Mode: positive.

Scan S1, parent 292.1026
mass=72.081, height=45 "C4H10N+";
mass=182.081, height=19 "C9H12NO3+";
mass=192.066, height=24 "C10H10NO3+";
mass=210.076, height=26 "C10H12NO4+ loss of CH6O4";
mass=228.087, height=55 "C10H14NO5+ loss of CH2O2 + H2O";
mass=246.097, height=100 "C10H16NO6+ loss of CH2O2";
mass=274.092, height=27 "C11H16NO7+ loss of H2O";
mass=292.103, height=25 "C11H18NO8+ precursor"
-> Composition C11H18NO8+; not identified further. Class: Carboxylic acids and derivatives. Confidence 1.00.

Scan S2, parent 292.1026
mass=72.081, height=100 "C4H10N+";
mass=118.086, height=13 "C5H12NO2+";
mass=129.018, height=15 "C5H5O4+";
mass=182.081, height=21 "C9H12NO3+";
mass=210.076, height=13 "C10H12NO4+ loss of CH6O4";
mass=228.087, height=28 "C10H14NO5+ loss of CH2O2 + H2O";
mass=246.097, height=35 "C10H16NO6+ loss of CH2O2"
-> Composition C11H18NO8+; not identified further. Class: Carboxylic acids and derivatives. Confidence 1.00.

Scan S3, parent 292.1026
mass=72.081, height=100 "C4H10N+";
mass=192.066, height=31 "C10H10NO3+";
mass=228.087, height=35 "C10H14NO5+ loss of CH2O2 + H2O";
mass=246.097, height=41 "C10H16NO6+ loss of CH2O2"
-> Likely formula C11H17NO8 ([M+H]+, ion C11H18NO8+). Class: Carboxylic acids and derivatives. Confidence 0.99.
Possible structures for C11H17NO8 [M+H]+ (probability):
6% CC(C)C(NC(=O)CC(O)(CC(=O)O)C(=O)O)C(=O)O (in silico)
4% CC(C)C(NC(=O)C(O)(CC(=O)O)CC(=O)O)C(=O)O (in silico)
90% not listed

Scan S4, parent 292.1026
mass=55.054, height=9 "C4H7+";
mass=72.081, height=100 "C4H10N+";
mass=111.008, height=7 "C5H3O3+";
mass=118.086, height=13 "C5H12NO2+";
mass=129.018, height=15 "C5H5O4+";
mass=139.003, height=12;
mass=182.081, height=23 "C9H12NO3+";
mass=210.076, height=10 "C10H12NO4+ loss of CH6O4";
mass=228.087, height=20 "C10H14NO5+ loss of CH2O2 + H2O";
mass=246.097, height=28 "C10H16NO6+ loss of CH2O2"
-> Composition C11H18NO8+; not identified further. Class: Carboxylic acids and derivatives. Confidence 1.00.

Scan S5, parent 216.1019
mass=130.065, height=11 "C9H8N+ loss of C4H6O2";
mass=158.060, height=80 "C10H8NO+ loss of C3H6O";
mass=159.066, height=3;
mass=216.102, height=100 "C13H14NO2+ precursor"
-> Likely formula C13H13NO2 ([M+H]+, ion C13H14NO2+). Confidence 0.98.
